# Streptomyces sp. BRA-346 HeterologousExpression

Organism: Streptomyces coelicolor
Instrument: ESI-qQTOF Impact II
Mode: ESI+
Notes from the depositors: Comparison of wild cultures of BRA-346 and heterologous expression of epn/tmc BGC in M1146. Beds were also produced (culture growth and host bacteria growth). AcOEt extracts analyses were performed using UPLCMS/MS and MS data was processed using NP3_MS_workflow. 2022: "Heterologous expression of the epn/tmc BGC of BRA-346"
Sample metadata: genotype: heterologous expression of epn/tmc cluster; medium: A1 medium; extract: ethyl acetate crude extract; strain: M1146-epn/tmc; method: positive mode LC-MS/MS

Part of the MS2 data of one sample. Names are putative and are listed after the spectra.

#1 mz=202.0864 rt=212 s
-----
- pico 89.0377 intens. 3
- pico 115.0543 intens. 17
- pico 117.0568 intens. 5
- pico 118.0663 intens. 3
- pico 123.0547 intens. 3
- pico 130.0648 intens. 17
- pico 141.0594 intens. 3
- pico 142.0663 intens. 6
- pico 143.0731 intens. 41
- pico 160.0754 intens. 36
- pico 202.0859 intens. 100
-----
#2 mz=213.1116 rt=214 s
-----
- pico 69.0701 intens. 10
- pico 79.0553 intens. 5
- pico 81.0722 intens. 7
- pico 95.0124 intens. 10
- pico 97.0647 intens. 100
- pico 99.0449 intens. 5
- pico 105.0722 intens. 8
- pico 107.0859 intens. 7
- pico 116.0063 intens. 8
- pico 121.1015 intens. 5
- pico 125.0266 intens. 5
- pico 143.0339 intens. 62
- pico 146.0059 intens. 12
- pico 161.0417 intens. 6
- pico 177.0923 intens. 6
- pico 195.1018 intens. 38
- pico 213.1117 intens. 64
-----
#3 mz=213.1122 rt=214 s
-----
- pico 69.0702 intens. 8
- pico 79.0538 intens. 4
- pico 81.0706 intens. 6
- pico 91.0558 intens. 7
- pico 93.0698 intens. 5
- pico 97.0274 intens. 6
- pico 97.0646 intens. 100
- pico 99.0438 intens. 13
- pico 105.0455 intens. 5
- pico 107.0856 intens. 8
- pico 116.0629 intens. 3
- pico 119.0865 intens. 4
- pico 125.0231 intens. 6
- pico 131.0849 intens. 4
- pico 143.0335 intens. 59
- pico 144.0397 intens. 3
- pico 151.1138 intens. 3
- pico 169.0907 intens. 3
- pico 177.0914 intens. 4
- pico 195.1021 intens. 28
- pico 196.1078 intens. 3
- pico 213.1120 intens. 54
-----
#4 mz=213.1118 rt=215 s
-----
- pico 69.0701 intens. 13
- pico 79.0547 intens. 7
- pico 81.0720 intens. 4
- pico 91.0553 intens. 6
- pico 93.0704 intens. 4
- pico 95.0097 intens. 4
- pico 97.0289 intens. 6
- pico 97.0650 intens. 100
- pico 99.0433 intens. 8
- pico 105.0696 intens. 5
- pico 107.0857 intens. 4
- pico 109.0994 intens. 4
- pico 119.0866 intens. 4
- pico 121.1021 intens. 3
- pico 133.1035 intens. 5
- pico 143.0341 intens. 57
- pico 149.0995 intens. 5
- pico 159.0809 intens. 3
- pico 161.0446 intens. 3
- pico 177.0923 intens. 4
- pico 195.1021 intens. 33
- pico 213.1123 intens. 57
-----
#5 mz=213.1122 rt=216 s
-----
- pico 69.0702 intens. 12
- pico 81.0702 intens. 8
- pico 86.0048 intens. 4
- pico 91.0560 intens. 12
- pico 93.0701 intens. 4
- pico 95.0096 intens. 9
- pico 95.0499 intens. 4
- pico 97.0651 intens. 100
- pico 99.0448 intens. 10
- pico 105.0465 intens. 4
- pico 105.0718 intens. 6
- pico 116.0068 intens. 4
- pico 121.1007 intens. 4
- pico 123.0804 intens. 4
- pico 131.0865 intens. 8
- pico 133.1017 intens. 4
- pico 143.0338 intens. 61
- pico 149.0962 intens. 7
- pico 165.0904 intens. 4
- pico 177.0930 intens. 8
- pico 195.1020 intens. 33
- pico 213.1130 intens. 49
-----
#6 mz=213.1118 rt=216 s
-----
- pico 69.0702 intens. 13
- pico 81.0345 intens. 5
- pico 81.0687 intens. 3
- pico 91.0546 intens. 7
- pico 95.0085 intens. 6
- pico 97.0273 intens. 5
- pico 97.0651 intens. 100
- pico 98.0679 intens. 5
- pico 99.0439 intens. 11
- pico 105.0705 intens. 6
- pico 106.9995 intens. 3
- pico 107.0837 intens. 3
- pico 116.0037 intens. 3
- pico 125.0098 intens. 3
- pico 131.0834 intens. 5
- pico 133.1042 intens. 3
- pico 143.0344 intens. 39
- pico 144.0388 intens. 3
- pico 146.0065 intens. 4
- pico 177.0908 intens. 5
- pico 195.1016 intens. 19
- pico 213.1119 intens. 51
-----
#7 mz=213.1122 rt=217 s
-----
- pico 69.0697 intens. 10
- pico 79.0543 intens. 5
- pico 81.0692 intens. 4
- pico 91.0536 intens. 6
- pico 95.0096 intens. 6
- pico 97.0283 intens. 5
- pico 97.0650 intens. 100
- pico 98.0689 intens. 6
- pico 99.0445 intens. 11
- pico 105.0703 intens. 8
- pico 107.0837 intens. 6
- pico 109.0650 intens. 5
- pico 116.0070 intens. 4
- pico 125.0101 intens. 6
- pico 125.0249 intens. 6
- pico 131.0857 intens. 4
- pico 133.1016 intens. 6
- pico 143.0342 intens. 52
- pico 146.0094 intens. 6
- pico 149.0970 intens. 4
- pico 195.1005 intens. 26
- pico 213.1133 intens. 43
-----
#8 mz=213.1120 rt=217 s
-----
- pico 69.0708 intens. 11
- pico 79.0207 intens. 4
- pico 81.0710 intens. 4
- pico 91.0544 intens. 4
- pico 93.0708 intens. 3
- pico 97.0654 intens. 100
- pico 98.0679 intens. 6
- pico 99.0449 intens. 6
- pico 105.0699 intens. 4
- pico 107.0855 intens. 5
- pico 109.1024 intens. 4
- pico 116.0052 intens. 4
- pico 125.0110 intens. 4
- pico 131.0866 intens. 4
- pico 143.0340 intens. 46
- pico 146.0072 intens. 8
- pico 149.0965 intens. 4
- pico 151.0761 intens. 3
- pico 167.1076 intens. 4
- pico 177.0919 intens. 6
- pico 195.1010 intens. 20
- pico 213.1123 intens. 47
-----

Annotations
1 (202.0864): Ion formula C12H12NO2+; adduct and structure open.
2 (213.1116): Likely formula C11H16O4 ([M+H]+, ion C11H17O4+).
Structure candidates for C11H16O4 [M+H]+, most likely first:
  CC=CCCC(=O)C1C(=O)OCC1CO (in silico) (0.08)
  CC(C)C=CC(=O)C1C(=O)OCC1CO (in silico) (0.06)
  other (0.86)
3 (213.1122): Likely formula C11H16O4 ([M+H]+, ion C11H17O4+).
Structure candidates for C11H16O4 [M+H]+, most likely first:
  CC=CCCC(=O)C1C(=O)OCC1CO (in silico) (0.08)
  CC(C)C=CC(=O)C1C(=O)OCC1CO (in silico) (0.06)
  other (0.86)
4 (213.1118): Main product ions: 143.0341 C6H7O4+, 97.0650 C6H9O+. Likely formula C11H16O4 ([M+H]+, ion C11H17O4+).
Structure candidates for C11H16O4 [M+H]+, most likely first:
  CC=CCCC(=O)C1C(=O)OCC1CO (in silico) (0.08)
  CC(C)C=CC(=O)C1C(=O)OCC1CO (in silico) (0.06)
  other (0.86)
5 (213.1122): Likely formula C11H16O4 ([M+H]+, ion C11H17O4+).
Structure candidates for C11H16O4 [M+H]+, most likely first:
  CC=CCCC(=O)C1C(=O)OCC1CO (in silico) (0.08)
  CC(C)C=CC(=O)C1C(=O)OCC1CO (in silico) (0.06)
  other (0.86)
6 (213.1118): Likely formula C11H16O4 ([M+H]+, ion C11H17O4+).
Structure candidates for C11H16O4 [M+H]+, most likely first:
  CC=CCCC(=O)C1C(=O)OCC1CO (in silico) (0.08)
  CC(C)C=CC(=O)C1C(=O)OCC1CO (in silico) (0.06)
  other (0.86)
7 (213.1122): Likely formula C11H16O4 ([M+H]+, ion C11H17O4+).
Structure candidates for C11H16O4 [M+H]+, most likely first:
  CC=CCCC(=O)C1C(=O)OCC1CO (in silico) (0.08)
  CC(C)C=CC(=O)C1C(=O)OCC1CO (in silico) (0.06)
  other (0.86)
8 (213.1120): Assigned ions: 143.0340 C6H7O4+, 97.0654 C6H9O+. Likely formula C11H16O4 ([M+H]+, ion C11H17O4+).
Structure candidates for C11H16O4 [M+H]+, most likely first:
  CC=CCCC(=O)C1C(=O)OCC1CO (in silico) (0.08)
  CC(C)C=CC(=O)C1C(=O)OCC1CO (in silico) (0.06)
  other (0.86)
